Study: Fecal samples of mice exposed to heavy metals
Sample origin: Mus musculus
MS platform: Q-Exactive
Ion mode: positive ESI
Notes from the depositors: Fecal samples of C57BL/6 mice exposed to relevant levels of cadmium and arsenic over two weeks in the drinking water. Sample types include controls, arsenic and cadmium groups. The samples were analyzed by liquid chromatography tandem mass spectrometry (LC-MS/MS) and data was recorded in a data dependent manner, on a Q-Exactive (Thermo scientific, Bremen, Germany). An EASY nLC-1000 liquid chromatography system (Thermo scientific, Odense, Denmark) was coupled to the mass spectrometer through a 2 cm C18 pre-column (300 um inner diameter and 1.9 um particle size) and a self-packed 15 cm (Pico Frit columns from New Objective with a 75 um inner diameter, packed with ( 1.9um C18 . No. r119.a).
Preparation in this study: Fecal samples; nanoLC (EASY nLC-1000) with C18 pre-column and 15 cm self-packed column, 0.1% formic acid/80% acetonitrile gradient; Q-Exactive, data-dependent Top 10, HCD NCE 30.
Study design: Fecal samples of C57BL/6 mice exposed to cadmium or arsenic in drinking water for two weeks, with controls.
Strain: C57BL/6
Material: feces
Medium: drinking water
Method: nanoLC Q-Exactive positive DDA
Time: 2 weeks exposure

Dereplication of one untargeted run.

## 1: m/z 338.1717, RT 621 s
Large (>15%): m/z 72.0817 [C4H10N+]	84.0816 [C5H10N+]	116.0712 [C5H10NO2+]	120.0813 [C8H10N+]	127.0871 [C6H11N2O+]	128.1075 [C7H14NO+]	134.0968 [C9H12N+]	140.0346 [C6H6NO3+]	166.0867 [C9H12NO2+]	173.0926 [C7H13N2O3+]
Small (<15%): m/z 70.0660 [C4H8N+]	83.0499 [C5H7O+]	86.0972 [C5H12N+]	98.0607	110.0719 [C5H8N3+]	118.0869 [C5H12NO2+]	128.0710 [C6H10NO2+]	129.1028 [C6H13N2O+]	130.0867 [C6H12NO2+]	147.0445 [C9H7O2+]	149.0602	154.1230 [C9H16NO+]	162.1282	195.1136 [C10H15N2O2+]	223.1084 [C11H15N2O3+]	241.1190 [C11H17N2O4+ (C5H7NO lost)]	292.1665 [C15H22N3O3+ (CH2O2 lost)]	320.1941
Interpretation: C16H24N3O5+; most likely C16H23N3O5 as [M+H]+. No structure assigned. Confidence 0.85.

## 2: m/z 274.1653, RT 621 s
Large (>15%): m/z 210.1496 [C12H20NO2+ (CH2O2 + H2O lost)]	228.1601 [C12H22NO3+ (CH2O2 lost)]
Small (<15%): m/z 69.0709	70.0661 [C4H8N+]	72.0818 [C4H10N+]	81.0707 [C6H9+]	84.0816 [C5H10N+]	86.0973 [C5H12N+]	88.0401	90.0556	93.0708	99.0813	110.0720	120.0815 [C8H10N+]	126.0556	130.0867	131.0500	137.0462	140.0353	146.0605	192.1391	212.0712	229.0981	229.1623	238.1799	256.1091	256.1917	274.1648 [C13H24NO5+ (precursor)]
Interpretation: C13H24NO5+; most likely C13H23NO5 as [M+H]+. No structure assigned. Confidence 0.96.

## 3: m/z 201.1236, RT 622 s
Large (>15%): m/z 69.0708 [C5H9+]	86.0973 [C5H12N+]	88.0401 [C3H6NO2+]	95.0863 [C7H11+]	101.0604 [C5H9O2+]	113.0603 [C6H9O2+ (C3H8N2O lost)]	123.0812 [C8H11O+ (CH6N2O2 lost)]	137.0966	141.1024 [C7H13N2O+ (C2H4O2 lost)]	156.1024 [C8H14NO2+ (CH3NO lost)]	165.0917	183.1022	201.1258 [C9H17N2O3+ (precursor)]
Small (<15%): m/z 55.0552 [C4H7+]	57.0709 [C4H9+]	67.0552 [C5H7+]	71.0501 [C4H7O+]	81.0708 [C6H9+]	84.0817 [C5H10N+]	95.0499 [C6H7O+]	96.0815 [C6H10N+]	98.0244 [C4H4NO2+]	109.0654 [C7H9O+ (C2H8N2O2 lost)]	109.1017 [C8H13+ (CH4N2O3 lost)]	111.0446 [C6H7O2+ (C3H10N2O lost)]	119.0861	155.0709 [C8H11O3+ (CH6N2 lost)]	164.1440
Interpretation: Ion formula probably C9H17N2O3+. Possibly formed in the source. Confidence 0.78.

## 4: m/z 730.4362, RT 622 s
Large (>15%): m/z 70.0661 [C4H8N+]	72.0816 [C4H10N+]	86.0972 [C5H12N+]	171.1134 [C8H15N2O2+]	171.1497 [C9H19N2O+]	187.0721 [C7H11N2O4+]	199.1449 [C10H19N2O2+]	199.1812 [C11H23N2O+]	201.1241 [C9H17N2O3+]	213.1603 [C11H21N2O2+]	227.1760 [C12H23N2O2+]	229.1191 [C10H17N2O4+]	284.1978 [C14H26N3O3+]	286.1407 [C12H20N3O5+]	300.1565 [C13H22N3O5+]	371.2300	399.2252	413.2410
Small (<15%): m/z 185.1655 [C10H21N2O+]	213.1248 [C10H17N2O3+]	219.1347 [C9H19N2O4+]	253.2284 [C15H29N2O+]	258.1456 [C11H20N3O4+]	281.2235 [C16H29N2O2+]	354.2033 [C17H28N3O5+]	385.2462	467.2878	484.3145
Interpretation: C33H60N7O11+; most likely C33H59N7O11 as [M+H]+. No structure assigned. Confidence 0.98.

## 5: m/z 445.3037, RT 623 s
Large (>15%): m/z 72.0816 [C4H10N+]	86.0971 [C5H12N+]	173.1290 [C8H17N2O2+]	185.1655 [C10H21N2O+]	187.1084 [C8H15N2O3+]	187.1446 [C9H19N2O2+]	201.1239 [C9H17N2O3+]	215.1395 [C10H19N2O3+]	217.1555 [C10H21N2O3+]	229.1188 [C10H17N2O4+]	233.1501 [C10H21N2O4+]
Small (<15%): m/z 70.0660 [C4H8N+]	74.0609 [C3H8NO+]	84.0815 [C5H10N+]	114.0667 [C4H8N3O+]	116.0712 [C5H10NO2+]	132.1024 [C6H14NO2+]	157.1339 [C8H17N2O+]	185.1296 [C9H17N2O2+]	197.1292 [C10H17N2O2+]	213.1604 [C11H21N2O2+]	215.1037 [C9H15N2O4+]	231.1711 [C11H23N2O3+]	243.1347 [C11H19N2O4+]	245.1868 [C12H25N2O3+]	314.2084 [C15H28N3O4+]	359.0295	373.2498
Interpretation: C21H41N4O6+; most likely C21H40N4O6 as [M+H]+. No structure assigned. Confidence 0.91.

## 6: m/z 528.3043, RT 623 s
Large (>15%): m/z 70.0660 [C4H8N+]	72.0817 [C4H10N+]	86.0972 [C5H12N+]	116.0712 [C5H10NO2+]	183.1499 [C10H19N2O+]	187.1084 [C8H15N2O3+]	201.1242 [C9H17N2O3+]	215.1398 [C10H19N2O3+]	229.1189 [C10H17N2O4+]
Small (<15%): m/z 84.0453 [C4H6NO+]	84.0816 [C5H10N+]	110.0720 [C5H8N3+]	120.0813 [C8H10N+]	126.0555 [C6H8NO2+]	129.1028 [C6H13N2O+]	130.0869 [C6H12NO2+]	143.1182 [C7H15N2O+]	156.0772 [C6H10N3O2+]	171.1136	173.1294 [C8H17N2O2+]	199.1077	211.1448 [C11H19N2O2+]	213.1241 [C10H17N2O3+]	227.1031 [C10H15N2O4+]	229.1537	300.1927 [C14H26N3O4+]	315.1753	342.2027
Interpretation: C24H42N5O8+; most likely C24H41N5O8 as [M+H]+. No structure assigned. Confidence 0.93.

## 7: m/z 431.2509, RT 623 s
Large (>15%): m/z 86.0971 [C5H12N+]
Small (<15%): m/z 70.0660 [C4H8N+]	72.0816 [C4H10N+]	84.0452	84.0816	102.0556	116.0711	132.1023 [C6H14NO2+]	143.1183 [C7H15N2O+]	159.0770	169.0613 [C7H9N2O3+]	171.1133 [C8H15N2O2+]	173.1289 [C8H17N2O2+]	187.0719 [C7H11N2O4+]	197.1291 [C10H17N2O2+]	201.1240 [C9H17N2O3+]	229.1186	231.1709	243.1345 [C11H19N2O4+]	245.1867	254.1507
Interpretation: C19H35N4O7+; most likely C19H34N4O7 as [M+H]+. No structure assigned. Confidence 0.93.

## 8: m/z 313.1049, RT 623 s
Large (>15%): m/z 120.0450 [C7H6NO+]	176.0572 [C7H6N5O+ (*Cc1cnc2[nH]c(N)nc(=O)c2n1)]	295.0946 [C14H11N6O2+ (H2O lost)]	313.1052 [C14H13N6O3+ (precursor)]
Small (<15%): m/z 70.0660	84.0816	106.0404 [C5H4N3+]	108.0563 [C5H6N3+]	120.0814	177.0649	194.0681 [C7H8N5O2+]	269.1155 [C13H13N6O+ (CO2 lost)]	296.0979
Interpretation: Level 2: Pteroic acid | C14H12N6O3 | [M+H]+ | Nc1nc(=O)c2nc(CNc3ccc(C(=O)O)cc3)cnc2[nH]1 A positional isomer or stereoisomer could give the same spectrum.

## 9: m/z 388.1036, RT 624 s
Large (>15%): m/z 89.0604 [C4H9O2+]	162.0553 [C9H8NO2+]	165.0549 [C9H9O3+]	191.0343 [C10H7O4+]	209.0450 [C10H9O5+]
Small (<15%): m/z 86.0972	133.0863	188.0349 [C10H6NO3+]	258.1091	266.0818	280.0977	282.0770 [C16H12NO4+]	306.0770 [C18H12NO4+ (CH6O4 lost)]	308.0926 [C18H14NO4+ (CH4O4 lost)]	310.0720 [C17H12NO5+ (C2H6O3 lost)]	311.0797	324.0875 [C18H14NO5+ (CH2O2 + H2O lost)]	334.0719 [C19H12NO5+ (3 H2O lost)]	352.0825 [C19H14NO6+ (2 H2O lost)]
Interpretation: C19H18NO8+; most likely C19H17NO8 as [M+H]+. No structure assigned. Confidence 0.92.

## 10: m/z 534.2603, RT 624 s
Large (>15%): m/z 72.0816 [C4H10N+]	86.0972 [C5H12N+]	104.0535 [C4H10NS+]	129.1027 [C6H13N2O+]	157.0976 [C7H13N2O2+]	171.0769 [C7H11N2O3+]	219.0803	247.0755 [C9H15N2O4S+]	272.1248 [C11H18N3O5+]
Small (<15%): m/z 56.0505 [C3H6N+]	61.0115	70.0660 [C4H8N+]	84.0816	88.0401	116.0712	120.0813 [C8H10N+]	132.1024 [C6H14NO2+]	153.0664	167.1184 [C9H15N2O+]	195.1135 [C10H15N2O2+]	197.1655	200.1402 [C9H18N3O2+]	215.1034 [C9H15N2O4+]	215.1400	229.0648 [C9H13N2O3S+]	263.1433	310.1410 [C14H20N3O5+]	327.1673 [C14H23N4O5+]
Interpretation: C22H40N5O8S+; most likely C22H39N5O8S as [M+H]+. No structure assigned. Confidence 0.99.

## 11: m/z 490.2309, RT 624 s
Large (>15%): m/z 70.0660 [C4H8N+]	72.0817 [C4H10N+]	84.0816 [C5H10N+]	86.0972 [C5H12N+]	116.0712 [C5H10NO2+]	120.0813 [C8H10N+]	126.0555 [C6H8NO2+]	132.0813 [C9H10N+]	159.0921 [C10H11N2+]	183.1135 [C9H15N2O2+]	187.0873 [C11H11N2O+]	208.0611 [C10H10NO4+]	216.1139 [C12H14N3O+]	229.1189 [C10H17N2O4+]	244.1090 [C13H14N3O2+]	245.0768 [C7H11N5O5+•]
Small (<15%): m/z 84.0452 [C4H6NO+]	85.0404 [C3H5N2O+]	87.1005	102.0556 [C4H8NO2+]	118.0868 [C5H12NO2+]	129.1028 [C6H13N2O+]	130.0656 [C9H8N+]	130.0867 [C6H12NO2+]	162.0554 [C9H8NO2+]	187.1450 [C9H19N2O2+]	201.1241 [C9H17N2O3+]	217.0825 [C8H13N2O5+]
Interpretation: C23H32N5O7+; most likely C23H31N5O7 as [M+H]+. No structure assigned. Confidence 0.98.

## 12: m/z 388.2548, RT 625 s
Large (>15%): m/z 89.0603 [C4H9O2+]	133.0862 [C6H13O3+]	162.0551 [C9H8NO2+]	177.1124 [C8H17O4+]
Small (<15%): m/z 87.0448	163.0587	165.0548 [C9H9O3+]	188.0347	191.0342	209.0449	282.0768	308.0925	310.0716	311.0793	324.0873	334.0717	352.0821	371.2282
Interpretation: Composition C16H38NO9+; not identified further. Confidence 0.99.

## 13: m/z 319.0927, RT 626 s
Large (>15%): m/z 86.0972	172.0398 [C10H6NO2+]	190.0506 [C10H8NO3+]	319.0941 [C15H15N2O6+ (precursor)]
Small (<15%): m/z 70.0661	84.0452	84.0816	87.1005	102.0557	116.0501	128.0712	144.0449 [C9H6NO+]	159.0924	173.0434	188.0714 [C11H10NO2+]	189.0753	205.0981 [C11H13N2O2+]	206.1013	255.0776	273.0880 [C14H13N2O4+ (CH2O2 lost)]	301.0835
Interpretation: C15H15N2O6+; most likely C15H14N2O6 as [M+H]+. No structure assigned. Confidence 0.99.
Ranked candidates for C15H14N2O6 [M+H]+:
  N#CC(=Cc1ccc(O)cc1)C(=O)NC(CCC(=O)O)C(=O)O (in silico) 12%
  O=C(O)CCC(NC(=O)c1cc(=O)[nH]c2ccccc12)C(=O)O (in silico) 7%
  something else 81%

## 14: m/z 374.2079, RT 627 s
Large (>15%): m/z 86.0973 [C5H12N+]	142.1231 [C8H16NO+]
Small (<15%): m/z 70.0661 [C4H8N+]	72.0817 [C4H10N+]	84.0453	84.0816 [C5H10N+]	89.0605	110.0720	116.0712 [C5H10NO2+]	120.0814	124.1126	129.1029	130.0869	132.1025 [C6H14NO2+]	133.0865	142.0869 [C7H12NO2+]	159.0922	188.0713 [C11H10NO2+]	197.1295 [C10H17N2O2+]	205.0979 [C11H13N2O2+]	208.0974	215.1396 [C10H19N2O3+]	225.1244	262.1196 [C13H16N3O3+]
Interpretation: C20H28N3O4+; most likely C20H27N3O4 as [M+H]+. No structure assigned. Confidence 0.96.

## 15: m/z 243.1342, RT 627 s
Large (>15%): m/z 84.0452 [C4H6NO+]	86.0970 [C5H12N+]	197.1288 [C10H17N2O2+ (CH2O2 lost)]	225.1237 [C11H17N2O3+ (H2O lost)]
Small (<15%): m/z 113.0714	129.0662 [C5H9N2O2+]	141.0661 [C6H9N2O2+]
Interpretation: Composition C11H19N2O4+; not identified further. Confidence 1.00.

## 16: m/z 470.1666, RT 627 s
Large (>15%): m/z 130.0654 [C9H8N+]	172.0759 [C11H10NO+]	176.0709 [C10H10NO2+]
Small (<15%): m/z 70.0660	72.0816	73.0292	81.0343	84.0815	86.0971 [C5H12N+]	109.0289	110.0719	116.0711	144.0810 [C10H10N+]	156.0772	171.1131	200.0705	218.0816 [C12H12NO3+]	226.0867 [C14H12NO2+]	242.1502	244.0972 [C14H14NO3+]	262.1078	272.0923	434.1459
Interpretation: Composition C21H28NO11+; not identified further. Confidence 1.00.

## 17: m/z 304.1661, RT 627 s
Large (>15%): m/z 72.0816 [C4H10N+ valine immonium]	188.0712 [C11H10NO2+ (*C(Cc1c[nH]c2ccccc12)C(=O)O)]	205.0979 [C11H13N2O2+ (*NC(Cc1c[nH]c2ccccc12)C(=O)O)]
Small (<15%): m/z 55.0553 [C4H7+]	84.0816 [C5H10N+]	118.0505	127.0872 [C6H11N2O+]	146.0605 [C9H8NO+]	159.0922 [C10H11N2+ tryptophan immonium]	198.1496	244.1550	258.1703
Interpretation: [M+H]+ of Val-trp (C16H21N3O3); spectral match. CC(C)C(N)C(=O)NC(Cc1c[nH]c2ccccc12)C(=O)O

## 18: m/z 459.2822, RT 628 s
Large (>15%): m/z 72.0816 [C4H10N+]	86.0972 [C5H12N+]	185.1655 [C10H21N2O+]	201.1241 [C9H17N2O3+]	208.0294	371.1136
Small (<15%): m/z 70.0660 [C4H8N+]	84.0816 [C5H10N+]	87.1005	98.0608 [C5H8NO+]	115.0872 [C5H11N2O+]	116.0712 [C5H10NO2+]	120.0813 [C8H10N+]	129.1027 [C6H13N2O+]	132.1024 [C6H14NO2+]	143.1184 [C7H15N2O+]	182.0502	183.1134 [C9H15N2O2+]	186.1243 [C8H16N3O2+]	200.1401 [C9H18N3O2+]	213.1245 [C10H17N2O3+]	213.1602 [C11H21N2O2+]	214.1192 [C9H16N3O3+]	229.1186 [C10H17N2O4+]	247.1290	311.0923	327.0880	442.1877
Interpretation: C21H39N4O7+; most likely C21H38N4O7 as [M+H]+. No structure assigned. Confidence 0.92.

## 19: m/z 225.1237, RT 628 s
Large (>15%): m/z 84.0452 [C4H6NO+]	86.0972 [C5H12N+]	197.1292 [C10H17N2O2+ (CO lost)]
Small (<15%): m/z 84.0815	113.0716	129.0663 [C5H9N2O2+ (C6H8O lost)]	137.0966	141.0664 [C6H9N2O2+ (C5H8O lost)]	152.1075	225.1263 [C11H17N2O3+ (precursor)]
Interpretation: Composition C11H17N2O3+; not identified further. Likely class: Carboxylic acids and derivatives. Confidence 1.00. May be an in-source fragment of 15.

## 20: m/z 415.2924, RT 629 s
Large (>15%): m/z 70.0660 [C4H8N+]	72.0816 [C4H10N+]	86.0972 [C5H12N+]	116.0711 [C5H10NO2+]	141.1026 [C7H13N2O+]	157.1339 [C8H17N2O+]	185.1290 [C9H17N2O2+]	231.1709 [C11H23N2O3+]	272.1767	273.1241	379.2965	397.3078
Small (<15%): m/z 84.0815 [C5H10N+]	129.1027 [C6H13N2O+]	132.1023 [C6H14NO2+]	159.0919 [C10H11N2+]	185.1646	187.0872 [C11H11N2O+]	212.0382	239.1758 [C13H23N2O2+]	250.1442	274.1300	284.1978 [C14H26N3O3+]	295.0677	335.1609	361.2859	362.2694	380.2792
Interpretation: C20H39N4O5+; most likely C20H38N4O5 as [M+H]+. No structure assigned. Confidence 0.93.
Ranked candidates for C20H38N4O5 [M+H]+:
  CCC(C)C(NC(=O)C(NC(=O)C(NC(=O)C(C)N)C(C)CC)C(C)C)C(=O)O (in silico) 7%
  CCC(C)C(NC(=O)C(C)N)C(=O)NC(C(=O)NC(CC(C)C)C(=O)O)C(C)C (in silico) 3%
  something else 90%

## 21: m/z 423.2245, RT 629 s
Large (>15%): m/z 60.0454 [C2H6NO+]	70.0660 [C4H8N+]	72.0817 [C4H10N+]	84.0816 [C5H10N+]	86.0972 [C5H12N+]	116.0713 [C5H10NO2+]	120.0450 [C7H6NO+]	120.0814 [C8H10N+]	129.1028 [C6H13N2O+]	143.1184 [C7H15N2O+]	166.0868 [C9H12NO2+]	171.1134 [C8H15N2O2+]	173.1291 [C8H17N2O2+]	175.0873 [C10H11N2O+]	177.1029 [C10H13N2O+]	207.1138 [C11H15N2O2+]	235.1085 [C12H15N2O3+]	253.1191 [C12H17N2O4+]
Small (<15%): m/z 73.0850	110.0720 [C5H8N3+]	130.0656 [C9H8N+]	130.0869 [C6H12NO2+]	159.0921 [C10H11N2+]	187.0876 [C11H11N2O+]	201.1247 [C9H17N2O3+]	223.1084 [C11H15N2O3+]	259.1090 [C14H15N2O3+]	306.1608 [C19H20N3O+]
Interpretation: C20H31N4O6+; most likely C20H30N4O6 as [M+H]+. No structure assigned. Confidence 0.99.

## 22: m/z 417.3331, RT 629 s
Large (>15%): m/z 70.0661 [C4H8N+]	72.0817 [C4H10N+]	84.0816 [C5H10N+]	86.0972 [C5H12N+]	143.1184 [C7H15N2O+]	201.1243 [C9H17N2O3+]	274.1281	417.3335 [C22H45N2O5+ (precursor)]
Small (<15%): m/z 69.0708	87.1005	88.0401	110.0720	116.0713 [C5H10NO2+]	120.0814 [C8H10N+]	128.0712 [C6H10NO2+]	129.1027 [C6H13N2O+]	130.0869 [C6H12NO2+]	132.1025 [C6H14NO2+]	171.1134 [C8H15N2O2+]	173.0567	189.1241	273.1243	297.0768	363.3032 [C22H39N2O2+ (3 H2O lost)]	364.2859 [C22H38NO3+ (2 H2O + NH3 lost)]	381.0977	381.3123 [C22H41N2O3+ (2 H2O lost)]	399.3233 [C22H43N2O4+ (H2O lost)]
Interpretation: C22H45N2O5+; most likely C22H44N2O5 as [M+H]+. No structure assigned. Confidence 0.75.
